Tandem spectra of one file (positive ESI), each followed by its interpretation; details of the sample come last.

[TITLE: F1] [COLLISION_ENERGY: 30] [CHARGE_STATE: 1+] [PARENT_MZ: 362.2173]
'57.033': 0.200 C3H5O+
'69.070': 0.192 C5H9+
'71.049': 0.152 C4H7O+
'74.096': 0.184
'85.065': 0.155 C5H9O+
'88.112': 0.237
'97.065': 0.736 C6H9O+
'99.044': 1.000 C5H7O2+
'101.059': 0.455 C5H9O2+
'104.992': 0.394
'109.065': 0.154 C7H9O+
'111.080': 0.311 C7H11O+
'113.059': 0.468 C6H9O2+
'115.075': 0.324 C6H11O2+
'123.080': 0.334 C8H11O+
'131.070': 0.241 C6H11O3+
'157.086': 0.205 C8H13O3+
'169.086': 0.180 C9H13O3+
Assignment: Composition C17H32NO7+; not identified further. Elutes at 2 s.

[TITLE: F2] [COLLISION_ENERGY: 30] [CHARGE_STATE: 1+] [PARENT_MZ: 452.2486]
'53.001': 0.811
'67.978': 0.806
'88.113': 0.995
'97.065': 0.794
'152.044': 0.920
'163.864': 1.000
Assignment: No annotation. Elutes at 3 s.

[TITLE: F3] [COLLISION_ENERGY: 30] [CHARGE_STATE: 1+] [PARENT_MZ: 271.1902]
'107.954': 0.703
'109.065': 0.860 C7H9O+
'113.060': 0.961 C6H9O2+
'115.075': 1.000 C6H11O2+
'197.079': 0.825
Assignment: Composition C15H27O4+; not identified further. Elutes at 8 s.

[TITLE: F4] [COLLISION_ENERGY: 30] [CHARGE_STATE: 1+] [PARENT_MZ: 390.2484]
'76.104': 0.488
'88.112': 1.000 C5H14N+
'109.065': 0.499 C7H9O+
'123.080': 0.667 C8H11O+
'169.086': 0.748 C9H13O3+
Assignment: Best ion formula, uncertain: C19H36NO7+. Elutes at 9 s.

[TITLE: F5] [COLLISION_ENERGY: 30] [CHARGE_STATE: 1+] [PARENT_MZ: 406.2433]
'59.049': 0.125 C3H7O+
'59.060': 0.145
'60.081': 0.141
'74.097': 0.137
'88.112': 1.000
'95.085': 0.147 C7H11+
'97.065': 0.475 C6H9O+
'99.044': 0.349 C5H7O2+
'99.080': 0.135 C6H11O+
'101.059': 0.233 C5H9O2+
'102.127': 0.233
'109.065': 0.141 C7H9O+
'111.080': 0.183 C7H11O+
'113.059': 0.341 C6H9O2+
'115.075': 0.219 C6H11O2+
'121.101': 0.124 C9H13+
'123.080': 0.266 C8H11O+
'169.086': 0.325 C9H13O3+
Assignment: Best ion formula, uncertain: C19H36NO8+. Elutes at 10 s.

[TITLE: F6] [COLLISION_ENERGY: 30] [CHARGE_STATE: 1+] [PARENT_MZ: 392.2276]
'69.070': 0.135 C5H9+
'74.096': 0.135
'88.112': 1.000
'95.085': 0.140 C7H11+
'97.065': 0.702 C6H9O+
'99.044': 0.499 C5H7O2+
'99.080': 0.125 C6H11O+
'101.059': 0.416 C5H9O2+
'109.064': 0.207 C7H9O+
'111.080': 0.192 C7H11O+
'113.059': 0.617 C6H9O2+
'115.075': 0.314 C6H11O2+
'123.080': 0.318 C8H11O+
'131.070': 0.147 C6H11O3+
'137.096': 0.133 C9H13O+
'149.023': 0.552 C8H5O3+
'150.026': 0.227
'169.085': 0.164 C9H13O3+
Assignment: Composition C18H34NO8+; not identified further. Elutes at 12 s.

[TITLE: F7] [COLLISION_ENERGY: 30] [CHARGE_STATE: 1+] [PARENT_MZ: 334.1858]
'57.033': 0.240 C3H5O+
'69.070': 0.248 C5H9+
'88.985': 0.233
'91.953': 0.210
'95.086': 0.351 C7H11+
'97.064': 1.000 C6H9O+
'99.044': 0.359 C5H7O2+
'101.060': 0.555 C5H9O2+
'109.065': 0.376 C7H9O+
'109.101': 0.231 C8H13+
'111.081': 0.457 C7H11O+
'113.060': 0.767 C6H9O2+
'115.075': 0.389 C6H11O2+
'123.080': 0.356 C8H11O+
'125.059': 0.206 C7H9O2+
'131.070': 0.329 C6H11O3+
'149.060': 0.376 C9H9O2+
'310.918': 0.258
Assignment: Composition C15H28NO7+; not identified further. Elutes at 13 s.

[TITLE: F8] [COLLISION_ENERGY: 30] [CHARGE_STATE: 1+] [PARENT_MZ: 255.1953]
'60.002': 0.460
'111.044': 1.000 C6H7O2+
'121.102': 0.551 C9H13+
'123.081': 0.651 C8H11O+
'124.901': 0.481
'137.097': 0.571
'149.096': 0.489
'161.132': 0.461 C12H17+ (loss of C3H10O3)
'167.107': 0.506 C10H15O2+ (loss of C5H12O)
Assignment: Composition C15H27O3+; not identified further. Elutes at 14 s.
Candidates for C15H26O3 [M+H]+, with the chance of each: Trichodone A, CC1=CC(=O)C(C(C)CCC(O)C(C)(C)O)CC1 (8%); CC1C(=O)CCC2(C)CCC(C(C)(C)O)CC12O (6%); Hypocoprin C, CC1=CCC(O)C(C)(O)C2CC2C(C)(C)CC1O (4%); other (82%)

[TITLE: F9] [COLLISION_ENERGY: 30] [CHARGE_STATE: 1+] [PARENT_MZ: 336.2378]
'97.065': 0.484 C6H9O+
'101.059': 1.000 C5H9O2+
'115.075': 0.687 C6H11O2+
'123.080': 0.850 C8H11O+
'169.085': 0.375 C9H13O3+
'186.138': 0.353
'241.939': 0.284
Assignment: Composition C16H34NO6+; not identified further. Elutes at 29 s.

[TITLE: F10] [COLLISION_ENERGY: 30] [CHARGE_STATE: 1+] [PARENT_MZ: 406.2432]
'59.060': 0.313
'88.112': 1.000
'95.085': 0.188 C7H11+
'97.065': 0.589 C6H9O+
'99.044': 0.510 C5H7O2+
'99.080': 0.180 C6H11O+
'101.060': 0.374 C5H9O2+
'102.128': 0.300
'109.065': 0.182 C7H9O+
'109.101': 0.149 C8H13+
'111.080': 0.206 C7H11O+
'113.059': 0.403 C6H9O2+
'115.075': 0.370 C6H11O2+
'121.101': 0.152 C9H13+
'123.080': 0.465 C8H11O+
'125.060': 0.138 C7H9O2+
'127.075': 0.137 C7H11O2+
'169.085': 0.435 C9H13O3+
Assignment: Best ion formula, uncertain: C19H36NO8+. Elutes at 34 s.

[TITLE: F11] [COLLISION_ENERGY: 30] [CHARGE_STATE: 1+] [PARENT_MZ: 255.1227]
'87.978': 0.519
'95.085': 0.608 C7H11+
'97.064': 0.739 C6H9O+
'111.044': 1.000 C6H7O2+
'139.111': 0.662 C9H15O+
'195.138': 0.749
'219.102': 0.584 C13H15O3+ (loss of 2 H2O)
'255.123': 0.670 precursor
Assignment: Composition C13H19O5+; not identified further. This ion alone may not settle the call. Elutes at 35 s.

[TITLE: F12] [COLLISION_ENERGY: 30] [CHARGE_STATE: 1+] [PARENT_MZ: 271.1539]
'82.921': 0.492
'84.083': 0.510
'113.060': 1.000 C6H9O2+
'149.133': 0.596 C11H17+
'156.063': 0.612
'167.107': 0.720 C10H15O2+
Assignment: Composition C14H23O5+; not identified further. This ion alone may not settle the call. Elutes at 37 s.

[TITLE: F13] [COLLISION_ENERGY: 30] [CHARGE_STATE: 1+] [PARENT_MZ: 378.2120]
'55.054': 0.272 C4H7+
'57.033': 0.585 C3H5O+
'59.049': 0.227 C3H7O+
'71.049': 0.348 C4H7O+
'73.065': 0.184 C4H9O+
'85.065': 0.283 C5H9O+
'88.112': 0.482
'95.085': 0.213 C7H11+
'97.065': 0.834 C6H9O+
'99.044': 1.000 C5H7O2+
'101.060': 0.433 C5H9O2+
'111.080': 0.320 C7H11O+
'113.059': 0.664 C6H9O2+
'115.075': 0.427 C6H11O2+
'123.080': 0.385 C8H11O+
'131.070': 0.271 C6H11O3+
'141.091': 0.250 C8H13O2+
'142.098': 0.248
Assignment: Composition C17H32NO8+; not identified further. Elutes at 37 s.

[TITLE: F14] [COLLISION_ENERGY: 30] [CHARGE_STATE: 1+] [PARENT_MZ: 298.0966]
'136.062': 1.000 C5H6N5+ protonated adenine
'145.032': 0.065 C6H9O2S+
'298.096': 0.064 precursor
Assignment: [M+H]+ of 5'-methylthioadenosine (C11H15N5O3S); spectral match. CSCC1OC(n2cnc3c(N)ncnc32)C(O)C1O. Elutes at 39 s.

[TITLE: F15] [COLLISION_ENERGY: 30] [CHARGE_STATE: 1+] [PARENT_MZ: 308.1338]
'99.044': 0.059 C5H7O2+
'159.065': 1.000 C7H11O4+
Assignment: Ion C12H22NO8+, likely [M+NH4]+ of C12H18O8; structure open. Elutes at 39 s.
Candidates for C12H18O8 [M+NH4]+, with the chance of each: 2,3-diacetyloxypropyl 2-acetyloxypropanoate, CC(=O)OCC(COC(=O)C(C)OC(C)=O)OC(C)=O (11%); 2-(3-acetyloxypropanoyloxy)ethyl 3-acetyloxypropanoate, CC(=O)OCCC(=O)OCCOC(=O)CCOC(C)=O (8%); CC(=O)OCC(COC(C)=O)OC(=O)C(C)OC(C)=O (in silico) (3%); 5-(1,3-diacetyloxypropan-2-yloxy)-5-oxopentanoic acid, CC(=O)OCC(COC(C)=O)OC(=O)CCCC(=O)O (3%); other (75%)

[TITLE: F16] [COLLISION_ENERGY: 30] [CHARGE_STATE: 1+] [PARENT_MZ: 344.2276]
'67.903': 0.048
'88.112': 0.200
'89.059': 1.000 C4H9O2+
'102.127': 0.054
'127.931': 0.044
'128.071': 0.104
'133.086': 0.958 C6H13O3+
'177.112': 0.197 C8H17O4+
'198.123': 0.122
'307.073': 0.048
'327.202': 0.333
Assignment: Composition C14H34NO8+; not identified further. Likely class: Organooxygen compounds. Elutes at 39 s.

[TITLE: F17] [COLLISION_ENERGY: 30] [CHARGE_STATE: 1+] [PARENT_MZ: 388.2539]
'87.044': 0.043 C4H7O2+
'88.112': 0.246
'89.060': 1.000 C4H9O2+
'96.867': 0.044
'102.128': 0.077
'133.086': 0.784 C6H13O3+
'174.112': 0.097 C8H16NO3+
'177.112': 0.174 C8H17O4+
'371.228': 0.060
Assignment: Composition C16H38NO9+; not identified further. Elutes at 40 s.

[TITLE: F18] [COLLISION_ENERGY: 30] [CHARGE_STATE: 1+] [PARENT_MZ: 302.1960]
'58.065': 0.494 C3H8N+
'60.081': 0.069 C3H10N+
'61.959': 0.040
'84.081': 0.047 C5H10N+
'88.112': 0.063 C5H14N+
'99.044': 0.061 C5H7O2+
'123.117': 0.237 C9H15+
'140.143': 0.125 C9H18N+
'302.196': 1.000 precursor
Assignment: Ion C15H28NO5+, likely [M+H]+ of C15H27NO5; structure open. Likely class: Fatty Acyls. Elutes at 40 s.
Candidates for C15H27NO5 [M+H]+, with the chance of each: CC1(C)CC(OC(=O)CCC(=O)OCCO)CC(C)(C)N1 (45%); CC1(C)CC(OCCOC(=O)CCC(=O)O)CC(C)(C)N1 (in silico) (3%); other (52%)

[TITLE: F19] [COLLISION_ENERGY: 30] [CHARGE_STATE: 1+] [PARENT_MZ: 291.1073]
'60.080': 0.063
'99.044': 0.227 C5H7O2+
'159.065': 1.000 C7H11O4+
Assignment: Composition C12H19O8+; not identified further. Elutes at 40 s.

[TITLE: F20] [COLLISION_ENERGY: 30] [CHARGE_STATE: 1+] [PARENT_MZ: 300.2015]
'86.060': 0.051
'88.111': 0.068
'89.059': 1.000 C4H9O2+ (piece *CCOCCO)
'111.081': 0.058 C7H11O+
'116.035': 0.057
'133.086': 0.839 C6H13O3+ (piece *CCOCCOCCO)
'136.061': 0.293
'177.112': 0.302
'283.177': 0.334
Assignment: [M+NH4]+ of C12H26O7: Hexaethylene glycol, OCCOCCOCCOCCOCCOCCO. Elutes at 40 s.
Candidates for C12H26O7 [M+NH4]+, with the chance of each: Hexaethylene glycol, OCCOCCOCCOCCOCCOCCO (92%); other (8%)

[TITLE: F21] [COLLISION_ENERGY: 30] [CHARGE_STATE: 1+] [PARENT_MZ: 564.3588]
'82.118': 0.094
'87.044': 0.128 C4H7O2+
'89.059': 1.000 C4H9O2+ (piece *CCOCCO)
'97.066': 0.109
'102.127': 0.134
'133.086': 0.748 C6H13O3+ (piece *CCOCCOCCO)
'177.112': 0.142 C8H17O4+ (piece *CCOCCOCCOCCO)
'184.072': 0.211 C9H12O4+•
'206.848': 0.102
Assignment: [M+NH4]+ of C24H50O13: dodecaethylene glycol, OCCOCCOCCOCCOCCOCCOCCOCCOCCOCCOCCOCCO. Elutes at 40 s.
Candidates for C24H50O13 [M+NH4]+, with the chance of each: dodecaethylene glycol, OCCOCCOCCOCCOCCOCCOCCOCCOCCOCCOCCOCCO (94%); other (6%)

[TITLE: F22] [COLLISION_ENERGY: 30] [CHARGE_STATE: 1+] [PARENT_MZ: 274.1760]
'58.065': 0.057 C3H8N+
'84.081': 0.044 C5H10N+
'116.070': 0.234 C5H10NO2+
'128.070': 0.639 C6H10NO2+
'130.086': 0.218 C6H12NO2+
'173.128': 1.000 C8H17N2O2+
'185.128': 0.098 C9H17N2O2+ (loss of C3H7NO2)
'242.150': 0.048 C11H20N3O3+ (loss of CH4O)
'274.175': 0.609 precursor
Assignment: Best ion formula, uncertain: C12H24N3O4+. Elutes at 41 s.

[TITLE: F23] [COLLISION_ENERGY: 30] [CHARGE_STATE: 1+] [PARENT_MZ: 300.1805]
'60.081': 0.688 C3H10N+
'61.887': 0.195
'88.960': 0.164
'89.060': 0.779 C4H9O2+
'94.926': 0.187
'102.128': 0.238 C6H16N+
'123.117': 0.179 C9H15+
'133.086': 1.000 C6H13O3+
'136.062': 0.316
'193.139': 0.277
'198.126': 0.250
'218.988': 0.226
'258.298': 0.191
'283.177': 0.259 C15H25NO4+•
Assignment: Composition C15H26NO5+; not identified further. Elutes at 42 s.

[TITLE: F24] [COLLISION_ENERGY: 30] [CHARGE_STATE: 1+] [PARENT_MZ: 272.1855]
'58.065': 0.545 C3H8N+
'84.081': 0.038 C5H10N+
'115.039': 0.033 C5H7O3+
'123.117': 0.205 C9H15+
'133.049': 0.022 C5H9O4+
'140.143': 0.100 C9H18N+
'272.185': 1.000 precursor
Assignment: Composition C14H26NO4+; not identified further. Likely class: Fatty Acyls. Elutes at 42 s.

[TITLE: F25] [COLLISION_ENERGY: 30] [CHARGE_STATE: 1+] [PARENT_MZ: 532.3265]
'100.112': 0.139 C6H14N+
'117.138': 0.041
'118.122': 1.000 C6H16NO+
Assignment: Best ion formula, uncertain: C30H46NO7+. This ion alone may not settle the call. Elutes at 42 s.

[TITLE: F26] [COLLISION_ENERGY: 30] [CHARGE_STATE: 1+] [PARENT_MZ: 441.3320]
'58.065': 0.037 C3H8N+
'102.091': 0.499 C5H12NO+
'123.117': 0.055 C9H15+
'128.107': 0.029 C7H14NO+
'140.143': 0.219 C9H18N+
'184.170': 0.093 C11H22NO+
'258.170': 0.025 C13H24NO4+
'302.195': 0.025 C15H28NO5+
'341.243': 0.101 C18H33N2O4+
'441.332': 1.000 precursor
Assignment: Composition C24H45N2O5+; not identified further. Elutes at 42 s.

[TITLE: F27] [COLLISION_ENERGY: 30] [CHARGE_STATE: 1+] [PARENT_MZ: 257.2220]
'58.065': 0.140 C3H8N+
'70.065': 0.081 C4H8N+
'104.107': 0.125 C5H14NO+
'112.076': 0.210 C6H10NO+
'114.091': 0.219 C6H12NO+
'116.070': 0.157 C5H10NO2+
'116.107': 0.325 C6H14NO+
'123.117': 0.115 C9H15+
'142.124': 0.111
'155.119': 0.103 C8H15N2O+
'156.138': 0.100 C9H18NO+
'157.133': 0.675 C8H17N2O+
'175.035': 0.142
'198.124': 0.574
'257.223': 1.000 precursor
Assignment: Composition C14H29N2O2+; not identified further. Elutes at 43 s.

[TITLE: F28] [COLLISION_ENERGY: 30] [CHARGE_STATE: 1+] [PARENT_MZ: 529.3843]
'102.091': 0.319 C5H12NO+
'114.091': 0.049 C6H12NO+
'119.085': 0.063 C9H11+
'146.118': 0.056 C7H16NO2+
'184.170': 0.173 C11H22NO+
'300.038': 0.034
'341.227': 0.035 C14H33N2O7+
'362.108': 0.038
'429.294': 0.078 C22H41N2O6+
'529.385': 1.000 precursor
Assignment: Composition C28H53N2O7+; not identified further. Elutes at 45 s.

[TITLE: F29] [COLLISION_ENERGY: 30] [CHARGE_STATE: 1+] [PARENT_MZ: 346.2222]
'60.081': 0.094 C3H10N+
'62.060': 0.040 C2H8NO+
'102.091': 1.000 C5H12NO+
'123.117': 0.214 C9H15+
'128.107': 0.042 C7H14NO+
'184.170': 0.060 C11H22NO+
'246.136': 0.137
'346.223': 0.819 precursor
Assignment: Ion C17H32NO6+, likely [M+H]+ of C17H31NO6; structure open. Elutes at 45 s.
Candidates for C17H31NO6 [M+H]+, with the chance of each: CC1(C)CC(OC(=O)CCC(=O)OCCO)CC(C)(C)N1CCO (in silico) (16%); CC1(C)CC(OCCOC(=O)CCC(=O)O)CC(C)(C)N1CCO (in silico) (5%); other (79%)

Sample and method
Source: Caenorhabditis elegans
Instrument: Thermo Orbitrap ID-X Tribrid
Sample metadata: method: positive mode lipidomics, C18; material: whole worms (day 1 adults); genotype: wild type; time: day 1 adult; medium: NGM plates with OP50, 51 mM NaCl; chromatography: Reversed phase; Thermo Accucore Vanquish C18+ UHPLC (100 x 2.1mm, 1.5um)
Project: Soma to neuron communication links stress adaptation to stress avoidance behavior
